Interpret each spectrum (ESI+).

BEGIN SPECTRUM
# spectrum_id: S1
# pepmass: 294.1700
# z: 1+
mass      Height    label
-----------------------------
80.0500   1.000     C5H6N+
95.0860   0.918     C7H11+
294.1701  0.652     precursor
202.1227  0.479     C13H16NO+ (C3H8O3 lost)
234.1488  0.344     C14H20NO2+ (C2H4O2 lost)
145.1012  0.275     C11H13+
205.1223  0.234     C13H17O2+ (C3H7NO2 lost)
119.0858  0.232     C9H11+
166.0862  0.231     C9H12NO2+
262.1434  0.193
140.0706  0.182     C7H10NO2+
174.1277  0.181     C12H16N+
94.0656   0.177     C6H8N+
146.0962  0.171     C10H12N+
173.0963  0.155     C12H13O+
177.0911  0.144     C11H13O2+
206.1178  0.131     C12H16NO2+ (C4H8O2 lost)
191.1067  0.124     C12H15O2+
157.1013  0.114     C12H13+
132.0806  0.107     C9H10N+
106.0655  0.100     C7H8N+
230.1173  0.097     C14H16NO2+ (C2H8O2 lost)
111.0444  0.095     C6H7O2+
174.0910  0.088     C11H12NO+
188.1063  0.088
131.0856  0.078     C10H11+
201.0912  0.075     C13H13O2+ (C3H11NO2 lost)
99.0808   0.073     C6H11O+
END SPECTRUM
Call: The ion is C16H24NO4+. Elutes at 4.3 min.

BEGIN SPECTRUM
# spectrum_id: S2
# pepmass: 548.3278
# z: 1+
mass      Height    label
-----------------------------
117.0548  1.000     C5H9O3+
89.0602   0.552     C4H9O2+
74.0971   0.436
59.0498   0.301     C3H7O+
133.0856  0.176     C6H13O3+
218.8781  0.113
161.0810  0.086     C7H13O4+
87.0444   0.078     C4H7O2+
303.3301  0.042
57.0706   0.035
537.1678  0.033
119.0858  0.031
105.0707  0.030
196.8523  0.029
72.9376   0.027
50.0603   0.027
END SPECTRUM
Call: The ion is C23H50NO13+. Likely class: Carboxylic acids and derivatives. Elutes at 4.2 min.

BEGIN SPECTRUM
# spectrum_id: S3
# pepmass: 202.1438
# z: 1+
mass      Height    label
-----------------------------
170.1177  1.000     C9H16NO2+ (CH4O lost)
125.0964  0.695     C8H13O+ (C2H7NO2 lost)
97.1017   0.566     C7H13+
107.0859  0.388     C8H11+ (C2H9NO3 lost)
135.0806  0.291     C9H11O+ (CH9NO2 lost)
153.0911  0.246     C9H13O2+ (CH7NO lost)
83.0861   0.239     C6H11+
142.1228  0.216     C8H16NO+ (C2H4O2 lost)
124.1123  0.143     C8H14N+ (C2H6O3 lost)
55.0550   0.134     C4H7+
152.1072  0.131     C9H14NO+ (CH6O2 lost)
79.0548   0.092     C6H7+
67.0549   0.087     C5H7+
93.0704   0.066     C7H9+
81.0705   0.051     C6H9+
69.0342   0.045     C4H5O+
109.1016  0.034
157.1225  0.032
100.1125  0.028
86.0605   0.027
171.1017  0.026
69.0705   0.023
57.0706   0.018
111.0808  0.018
100.0764  0.017
117.0702  0.017
55.0186   0.016
83.0497   0.011
END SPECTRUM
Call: The ion is C10H20NO3+. Likely class: Fatty Acyls. Elutes at 4.8 min.

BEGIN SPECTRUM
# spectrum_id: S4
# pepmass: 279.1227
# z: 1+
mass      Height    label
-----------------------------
173.0961  1.000     C12H13O+
159.0804  0.870     C11H11O+
233.1169  0.847     C14H17O3+ (CH2O2 lost)
145.1013  0.845     C11H13+
279.1235  0.815     precursor
219.1007  0.797
191.1063  0.689     C12H15O2+ (C3H4O3 lost)
215.1068  0.630     C14H15O2+ (CH2O2 + H2O lost)
187.1115  0.600     C13H15O+ (C2H4O4 lost)
261.1121  0.600     C15H17O4+ (H2O lost)
201.0907  0.594     C13H13O2+ (C2H6O3 lost)
131.0857  0.583     C10H11+
159.1169  0.564     C12H15+
177.0913  0.561     C11H13O2+
187.0751  0.531     C12H11O2+ (C3H8O3 lost)
205.0853  0.530
205.1220  0.516     C13H17O2+ (C2H2O3 lost)
119.0859  0.480     C9H11+
145.0649  0.445     C10H9O+
105.0702  0.434     C8H9+
147.0805  0.412     C10H11O+
163.0756  0.385     C10H11O2+
149.0594  0.370     C9H9O2+
161.0965  0.370     C11H13O+
219.0643  0.368
135.0797  0.360
83.0495   0.353     C5H7O+
173.1323  0.326     C13H17+
END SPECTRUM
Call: The ion is C15H19O5+. Elutes at 4.5 min.

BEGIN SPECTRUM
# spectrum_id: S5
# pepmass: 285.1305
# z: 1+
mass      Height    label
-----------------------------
285.1303  1.000     precursor
147.0806  0.127     C10H11O+
211.1143  0.116
239.1059  0.114
207.1002  0.108     C10H16NaO3+ (C2H6O3 lost)
197.0974  0.108
225.0923  0.107
119.0859  0.106     C9H11+
169.1009  0.090
175.0751  0.089     C11H11O2+
225.1270  0.083
165.0911  0.077     C10H13O2+
197.1324  0.076
183.1168  0.076
133.1009  0.075     C10H13+
257.1174  0.073
151.0751  0.073     C9H11O2+
161.0959  0.072     C11H13O+
179.0701  0.069     C10H11O3+
107.0857  0.068     C8H11+
137.0596  0.068     C8H9O2+
135.0807  0.067     C9H11O+
95.0494   0.066     C6H7O+
83.0495   0.066     C5H7O+
183.0809  0.064
189.0910  0.064     C12H13O2+ (H9NaO4 lost)
165.0546  0.063     C9H9O3+
157.1010  0.063
END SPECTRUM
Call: Ion C12H22NaO6+, likely [M+Na]+ of C12H22O6; structure open. This ion alone may not settle the call. Elutes at 4.2 min.

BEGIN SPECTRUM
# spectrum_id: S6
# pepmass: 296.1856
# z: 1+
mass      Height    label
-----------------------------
296.1864  1.000     precursor
166.0863  0.676     C9H12NO2+
81.0704   0.505     C6H9+
99.0808   0.367     C6H11O+
198.1126  0.323     C10H16NO3+ (C6H10O lost)
264.1601  0.151     C15H22NO3+ (CH4O lost)
138.0914  0.121     C8H12NO+
236.1293  0.120     C13H18NO3+ (C3H8O lost)
180.1021  0.120     C10H14NO2+
278.1760  0.103     C16H24NO3+ (H2O lost)
278.1399  0.102
222.1135  0.101     C12H16NO3+ (C4H10O lost)
222.1492  0.094     C13H20NO2+ (C3H6O2 lost)
69.0704   0.090     C5H9+
264.1236  0.082
210.0765  0.081     C10H12NO4+ (C6H14 lost)
204.1076  0.070
57.0341   0.068     C3H5O+
170.1176  0.066     C9H16NO2+
218.1185  0.065     C13H16NO2+ (C3H10O2 lost)
74.0970   0.064     C4H12N+
95.0861   0.059     C7H11+
107.0860  0.059     C8H11+
268.1905  0.058
124.0753  0.054     C7H10NO+
246.1148  0.052
105.0699  0.051     C8H9+
250.1433  0.050
END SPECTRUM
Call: The ion is C16H26NO4+. Elutes at 4.7 min.

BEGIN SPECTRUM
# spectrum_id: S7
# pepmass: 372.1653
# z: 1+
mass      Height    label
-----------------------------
74.0970   1.000
117.0550  0.173     C5H9O3+
57.0706   0.082     C4H9+
291.1219  0.075
337.1292  0.070     C17H21O7+ (H2O + NH3 lost)
309.1333  0.064     C16H21O6+ (CH5NO2 lost)
59.0498   0.055     C3H7O+
263.1264  0.046
203.1058  0.040
277.1058  0.040
319.1172  0.039
159.0807  0.038
83.0495   0.038
69.0342   0.038
189.0902  0.037
231.1021  0.037
107.0858  0.036
355.1369  0.035
245.1172  0.033
99.0444   0.032
157.0648  0.030
273.1105  0.030
295.1173  0.030
149.0955  0.029
303.3358  0.027
89.0604   0.027
249.1113  0.026
191.1077  0.026
END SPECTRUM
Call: The ion is C17H26NO8+. Elutes at 4.2 min.

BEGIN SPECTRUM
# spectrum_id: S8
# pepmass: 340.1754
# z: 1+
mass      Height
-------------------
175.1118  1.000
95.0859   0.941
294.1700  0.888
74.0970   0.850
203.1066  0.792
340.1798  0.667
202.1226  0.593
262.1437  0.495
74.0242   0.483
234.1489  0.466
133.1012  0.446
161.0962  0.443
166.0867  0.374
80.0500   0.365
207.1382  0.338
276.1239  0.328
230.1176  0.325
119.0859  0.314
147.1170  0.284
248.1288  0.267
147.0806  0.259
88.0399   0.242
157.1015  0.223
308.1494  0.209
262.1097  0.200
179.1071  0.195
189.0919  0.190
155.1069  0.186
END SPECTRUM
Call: Unknown. Elutes at 4.1 min.

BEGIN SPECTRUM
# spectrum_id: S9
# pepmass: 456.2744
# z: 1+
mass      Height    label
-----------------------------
74.0970   1.000     C4H12N+
438.2638  0.639
258.1852  0.432     C17H24NO+
420.2528  0.307
274.1803  0.208     C17H24NO2+
456.2770  0.145     precursor
402.2422  0.095
110.0969  0.091     C7H12N+
57.0707   0.073     C4H9+
257.1768  0.072
248.1996  0.071
163.0756  0.064     C10H11O2+
189.0914  0.040     C12H13O2+
93.0703   0.036
438.3317  0.032
161.0961  0.031
295.1328  0.030
131.0857  0.028
151.0760  0.027
169.0856  0.025
270.1849  0.024
83.0495   0.024
201.0909  0.024
394.2729  0.024
376.2637  0.023
69.0341   0.023
119.0850  0.023
283.0965  0.023
END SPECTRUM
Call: The ion is C27H38NO5+. Elutes at 4.6 min.

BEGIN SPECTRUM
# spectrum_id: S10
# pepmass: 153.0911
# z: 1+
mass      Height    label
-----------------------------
107.0859  1.000     C8H11+ (CH2O2 lost)
125.0963  0.880     C8H13O+ (CO lost)
79.0548   0.846     C6H7+ (C3H6O2 lost)
153.0911  0.562     precursor
135.0806  0.402     C9H11O+ (H2O lost)
111.0444  0.298     C6H7O2+ (C3H6 lost)
81.0705   0.239     C6H9+ (C3H4O2 lost)
55.0550   0.217     C4H7+ (C5H6O2 lost)
93.0704   0.198     C7H9+ (C2H4O2 lost)
111.0808  0.186     C7H11O+ (C2H2O lost)
97.1017   0.135     C7H13+ (C2O2 lost)
67.0549   0.134     C5H7+ (C4H6O2 lost)
109.0652  0.085     C7H9O+ (C2H4O lost)
55.0186   0.068     C3H3O+ (C6H10O lost)
91.0547   0.066     C7H7+ (C2H6O2 lost)
117.0702  0.061     C9H9+ (2 H2O lost)
83.0497   0.056     C5H7O+ (C4H6O lost)
80.0581   0.052
69.0705   0.049     C5H9+ (C4H4O2 lost)
57.0342   0.048     C3H5O+ (C6H8O lost)
83.0861   0.040     C6H11+ (C3H2O2 lost)
95.0495   0.033
125.0606  0.030
108.0891  0.029
107.0497  0.025
97.0652   0.024
85.0290   0.022
135.0445  0.021
END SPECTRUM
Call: The ion is C9H13O2+. May be an in-source fragment. Elutes at 4.8 min.

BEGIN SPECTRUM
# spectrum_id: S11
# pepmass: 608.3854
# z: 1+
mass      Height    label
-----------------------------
87.0446   1.000     C4H7O2+
89.0603   0.558     C4H9O2+
74.0970   0.263
133.0860  0.225     C6H13O3+
113.0601  0.213     C6H9O2+
73.0290   0.128     C3H5O2+
131.0706  0.105     C6H11O3+
59.0500   0.077     C3H7O+
69.0340   0.060     C4H5O+
73.0656   0.052     C4H9O+
95.0498   0.051     C6H7O+
117.0912  0.047     C6H13O2+
147.1178  0.045     C11H15+
279.0811  0.041
488.0500  0.040
162.1544  0.038
END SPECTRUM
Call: The ion is C26H58NO14+. Likely class: Organooxygen compounds. Elutes at 4.5 min.

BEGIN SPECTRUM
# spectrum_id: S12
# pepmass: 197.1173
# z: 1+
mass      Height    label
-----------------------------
155.1067  1.000     C9H15O2+ (C2H2O lost)
71.0134   0.881     C3H3O2+
197.1168  0.455     precursor
109.1015  0.376     C8H13+ (C3H4O3 lost)
107.0859  0.210     C8H11+ (C3H6O3 lost)
179.1065  0.180     C11H15O2+ (H2O lost)
137.0963  0.178     C9H13O+ (C2H4O2 lost)
125.0962  0.165     C8H13O+ (C3H4O2 lost)
137.0598  0.161     C8H9O2+ (C3H8O lost)
123.0807  0.142     C8H11O+ (C3H6O2 lost)
85.1018   0.121     C6H13+
109.0652  0.120     C7H9O+ (C4H8O2 lost)
95.0860   0.107     C7H11+
169.1009  0.105
133.1014  0.102     C10H13+ (CH2O2 + H2O lost)
93.0705   0.094     C7H9+
81.0705   0.092     C6H9+
111.0807  0.085     C7H11O+ (C4H6O2 lost)
161.0956  0.081     C11H13O+ (2 H2O lost)
83.0860   0.080     C6H11+
119.0861  0.079     C9H11+ (C2H6O3 lost)
139.0753  0.079     C8H11O2+ (C3H6O lost)
95.0497   0.078     C6H7O+
97.0652   0.075     C6H9O+
151.0753  0.074     C9H11O2+ (C2H6O lost)
67.0547   0.073     C5H7+
135.1166  0.065     C10H15+ (CH2O3 lost)
151.1117  0.060     C10H15O+ (CH2O2 lost)
END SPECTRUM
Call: The ion is C11H17O3+. Elutes at 4.5 min.

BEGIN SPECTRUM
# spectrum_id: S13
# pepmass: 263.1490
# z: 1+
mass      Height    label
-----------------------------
113.0600  1.000     C6H9O2+
217.1219  0.234
203.1059  0.227
175.0750  0.193     C11H11O2+ (CH12O4 lost)
189.0909  0.192
175.1121  0.175
203.0701  0.168
161.0961  0.156     C11H13O+
147.0805  0.156     C10H11O+
157.1012  0.155
69.0342   0.146     C4H5O+
171.1167  0.138
199.1113  0.131
145.1012  0.126     C11H13+
119.0858  0.120     C9H11+
217.0847  0.119
159.0807  0.109     C11H11O+
143.0855  0.109     C11H11+
131.0853  0.108     C10H11+
161.0599  0.104     C10H9O2+
189.1273  0.101
245.1181  0.100
173.0956  0.091
185.0961  0.090
133.1012  0.090     C10H13+
189.0546  0.086
105.0703  0.085     C8H9+
147.1169  0.073     C11H15+
END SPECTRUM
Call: Ion C12H23O6+, likely [M+H]+ of C12H22O6; structure open. Elutes at 4.2 min.
Structure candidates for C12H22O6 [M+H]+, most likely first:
- C=C(C)C(=O)OCCOCCOCCOCCO: 0.05
- CC=CC(=O)OCCOCCOCCOCCO: 0.04
- O=C(OCCOCCOCCOCCO)C1CC1 (in silico): 0.03
- other: 0.88

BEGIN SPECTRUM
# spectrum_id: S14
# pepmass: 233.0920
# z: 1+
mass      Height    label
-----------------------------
233.0931  1.000     precursor
147.0553  0.629     C8H7N2O+ (C4H6O2 lost)
87.0446   0.290     C4H7O2+
173.0962  0.160
159.1169  0.131
145.1013  0.114     C11H13+ (CN2O3 lost)
187.1116  0.112
131.0857  0.099     C10H11+
159.0806  0.095     C11H11O+ (CH2N2O2 lost)
145.0651  0.082     C10H9O+ (C2H4N2O2 lost)
161.0715  0.079     C9H9N2O+ (C3H4O2 lost)
59.0498   0.068     C3H7O+
173.0597  0.065     C11H9O2+ (CH4N2O lost)
215.0820  0.064     C12H11N2O2+ (H2O lost)
105.0703  0.057     C8H9+
215.1080  0.056
205.1217  0.053
173.1322  0.049
201.0669  0.049     C11H9N2O2+ (CH4O lost)
187.0749  0.048
117.0703  0.045     C9H9+
163.0756  0.043     C10H11O2+ (C2H2N2O lost)
191.1066  0.041
205.0854  0.037
177.0913  0.036     C11H13O2+ (CN2O lost)
119.0857  0.035     C9H11+
143.0858  0.033     C11H11+ (CH2N2O3 lost)
91.0548   0.031     C7H7+
END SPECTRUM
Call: Ion C12H13N2O3+, likely [M+H]+ of C12H12N2O3; structure open. Elutes at 4.6 min.
Structure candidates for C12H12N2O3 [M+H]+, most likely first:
- methyl 3-(4-oxoquinazolin-3-yl)propanoate, COC(=O)CCn1cnc2ccccc2c1=O: 0.23
- other: 0.77

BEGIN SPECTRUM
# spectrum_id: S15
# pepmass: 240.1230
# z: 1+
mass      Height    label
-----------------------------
180.1016  1.000     C10H14NO2+ (C2H4O2 lost)
162.0909  0.407     C10H12NO+ (C2H6O3 lost)
222.1120  0.339
240.1232  0.254     precursor
152.1069  0.183     C9H14NO+ (C3H4O3 lost)
218.1517  0.164
208.0970  0.114     C11H14NO3+ (CH4O lost)
194.1172  0.113     C11H16NO2+ (CH2O2 lost)
138.0912  0.106     C8H12NO+
222.1486  0.092
123.0809  0.083     C8H11O+
107.0860  0.078     C8H11+
93.0704   0.077     C7H9+
166.0849  0.075
109.0649  0.074     C7H9O+
190.0860  0.073     C11H12NO2+ (CH6O2 lost)
137.0962  0.071     C9H13O+
178.0860  0.069     C10H12NO2+ (C2H6O2 lost)
91.0549   0.069     C7H7+
121.0650  0.068     C8H9O+
121.1005  0.062
95.0859   0.060     C7H11+
81.0705   0.060     C6H9+
180.0652  0.060     C9H10NO3+ (C3H8O lost)
194.1511  0.057
136.0750  0.056
124.0758  0.056     C7H10NO+
222.0786  0.056
END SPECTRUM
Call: The ion is C12H18NO4+. Elutes at 4.1 min.

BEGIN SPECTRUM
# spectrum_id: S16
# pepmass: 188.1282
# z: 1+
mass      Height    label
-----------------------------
71.0861   1.000     C5H11+
114.0916  0.755     C6H12NO+ (C3H6O2 lost)
188.1285  0.692     precursor
88.1126   0.479     C5H14N+
69.0705   0.459     C5H9+
156.1019  0.394     C8H14NO2+ (CH4O lost)
174.1124  0.214     C8H16NO3+ (CH2 lost)
167.0555  0.195
101.0238  0.138     C4H5O3+ (C5H13N lost)
119.0342  0.096
149.0448  0.074
160.0761  0.051
57.0342   0.039
170.1179  0.029
160.1206  0.021
133.0655  0.019
146.1044  0.018
132.0896  0.016
130.0739  0.014
146.0690  0.014
105.0708  0.014
END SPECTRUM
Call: Ion C9H18NO3+, likely [M+H]+ of C9H17NO3; structure open. Elutes at 4.6 min.

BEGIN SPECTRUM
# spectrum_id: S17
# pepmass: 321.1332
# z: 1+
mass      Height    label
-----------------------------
321.1334  1.000     precursor
215.1065  0.878     C14H15O2+
201.0910  0.765     C13H13O2+
229.1222  0.679     C15H17O2+ (C2H4O4 lost)
187.1119  0.677     C13H15O+
159.0808  0.669     C11H11O+
173.0963  0.658     C12H13O+
275.1282  0.580     C16H19O4+ (CH2O2 lost)
145.1009  0.561     C11H13+
243.1010  0.520
229.0852  0.505
261.1131  0.489     C15H17O4+ (C2H4O2 lost)
133.1013  0.475     C10H13+
257.1170  0.444     C16H17O3+ (CH2O2 + H2O lost)
157.1012  0.438     C12H13+
201.1266  0.435
303.1235  0.427     C17H19O5+ (H2O lost)
161.0961  0.422     C11H13O+
175.1116  0.407     C12H15O+
159.1170  0.403     C12H15+
189.0906  0.400     C12H13O2+
187.0753  0.389     C12H11O2+
171.1169  0.389     C13H15+
233.1163  0.372
131.0851  0.371     C10H11+
197.0960  0.362     C14H13O+
135.0803  0.352     C9H11O+
169.1008  0.351     C13H13+
END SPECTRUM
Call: Ion C17H21O6+, likely [M+H]+ of C17H20O6; structure open. Elutes at 4.4 min.

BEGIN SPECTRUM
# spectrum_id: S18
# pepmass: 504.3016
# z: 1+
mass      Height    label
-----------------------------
117.0549  1.000     C5H9O3+
74.0970   0.681
89.0602   0.505     C4H9O2+
59.0498   0.305     C3H7O+
133.0861  0.250     C6H13O3+
218.8785  0.106
57.0706   0.065     C4H9+
87.0443   0.058     C4H7O2+
161.0808  0.052     C7H13O4+
177.1126  0.047     C8H17O4+
159.0816  0.029
218.8576  0.028
320.1060  0.027
265.1116  0.026
END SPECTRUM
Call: The ion is C21H46NO12+. Likely class: Carboxylic acids and derivatives. Elutes at 4.0 min.

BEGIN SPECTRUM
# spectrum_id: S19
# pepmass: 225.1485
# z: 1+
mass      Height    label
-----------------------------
99.0445   1.000     C5H7O2+
107.0859  0.311     C8H11+
183.1379  0.267     C11H19O2+ (C2H2O lost)
71.0498   0.239     C4H7O+
167.1066  0.230     C10H15O2+ (C3H6O lost)
85.0289   0.223     C4H5O2+
109.0650  0.220     C7H9O+
123.0807  0.195     C8H11O+
123.1170  0.187     C9H15+
207.1379  0.166     C13H19O2+ (H2O lost)
149.0962  0.154     C10H13O+ (C3H8O2 lost)
165.0910  0.147     C10H13O2+ (C3H8O lost)
119.0858  0.141     C9H11+
121.1013  0.134     C9H13+
151.0754  0.121     C9H11O2+ (C4H10O lost)
137.0963  0.107     C9H13O+ (C4H8O2 lost)
95.0859   0.103     C7H11+
165.0554  0.099
165.1272  0.097     C11H17O+ (C2H4O2 lost)
179.1063  0.089     C11H15O2+ (C2H6O lost)
93.0704   0.086     C7H9+
105.0704  0.086     C8H9+
125.0961  0.081     C8H13O+
147.0803  0.079     C10H11O+ (C3H10O2 lost)
83.0862   0.072     C6H11+
225.1492  0.069     precursor
207.1015  0.068
81.0702   0.067     C6H9+
END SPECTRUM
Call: The ion is C13H21O3+. Elutes at 4.4 min.

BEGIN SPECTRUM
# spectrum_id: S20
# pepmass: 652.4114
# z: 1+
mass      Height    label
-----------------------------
87.0446   1.000     C4H7O2+
89.0602   0.527     C4H9O2+
74.0968   0.275
113.0600  0.205     C6H9O2+
133.0861  0.146     C6H13O3+
131.0708  0.105     C6H11O3+
73.0291   0.089     C3H5O2+
303.3287  0.077
73.0655   0.068     C4H9O+
69.0340   0.066     C4H5O+
626.7783  0.060
461.8948  0.052
625.8018  0.051
299.1227  0.049
237.8479  0.045
END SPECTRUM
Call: The ion is C28H62NO15+. Likely class: Organooxygen compounds. Elutes at 4.7 min.

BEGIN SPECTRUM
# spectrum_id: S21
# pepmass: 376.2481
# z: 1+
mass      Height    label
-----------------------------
376.2488  1.000     precursor
164.1071  0.533     C10H14NO+
74.0970   0.274     C4H12N+
182.1178  0.233     C10H16NO2+
136.1121  0.100     C9H14N+
107.0858  0.033     C8H11+
334.2380  0.029     C20H32NO3+ (C2H2O lost)
79.0548   0.028     C6H7+
217.9902  0.028
81.0703   0.027     C6H9+
149.0959  0.021
57.0706   0.020
93.0702   0.019
97.0651   0.019
135.0806  0.017
98.0967   0.016
145.1017  0.016
94.0657   0.016
95.0861   0.016
284.1309  0.015
95.0498   0.015
249.1129  0.015
159.0808  0.015
217.0856  0.015
83.0496   0.015
330.1360  0.015
358.1299  0.014
109.0653  0.014
END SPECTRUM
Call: The ion is C22H34NO4+. Elutes at 4.0 min.

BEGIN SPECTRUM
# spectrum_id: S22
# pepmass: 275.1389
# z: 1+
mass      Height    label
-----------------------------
257.1285  1.000     C15H17N2O2+ (H2O lost)
242.1050  0.569     C14H14N2O2+•
229.0972  0.364     C13H13N2O2+ (C2H6O lost)
228.0891  0.364     C13H12N2O2+•
275.1391  0.265     precursor
212.1071  0.165     C14H14NO+ (CH5NO2 lost)
229.1328  0.096
239.1186  0.054     C15H15N2O+ (2 H2O lost)
215.1064  0.050     C14H15O2+ (CH4N2O lost)
187.1121  0.044     C13H15O+ (C2H4N2O2 lost)
200.0944  0.041
173.0964  0.041     C12H13O+
201.0887  0.039
159.0808  0.036
240.1019  0.035
187.0740  0.033
145.1014  0.032
157.1012  0.032
214.1254  0.028
159.1169  0.025
169.1014  0.025
131.0856  0.024
201.1282  0.023
143.0858  0.023
183.1174  0.021
227.0816  0.021
215.0691  0.021
241.0970  0.021
END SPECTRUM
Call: Ion C15H19N2O3+, likely [M+H]+ of C15H18N2O3; structure open. Elutes at 4.1 min.

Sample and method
Source given for the study: environmental samples
MS platform: Q Exactive HF
Preparation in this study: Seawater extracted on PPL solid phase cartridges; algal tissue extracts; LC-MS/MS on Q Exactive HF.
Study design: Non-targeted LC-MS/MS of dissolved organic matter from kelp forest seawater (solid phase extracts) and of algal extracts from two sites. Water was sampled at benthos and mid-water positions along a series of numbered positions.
Sample: material: seawater dissolved organic matter; water position: Mid_water; extract: PPL solid phase extraction; setting: kelp forest site 2
Study: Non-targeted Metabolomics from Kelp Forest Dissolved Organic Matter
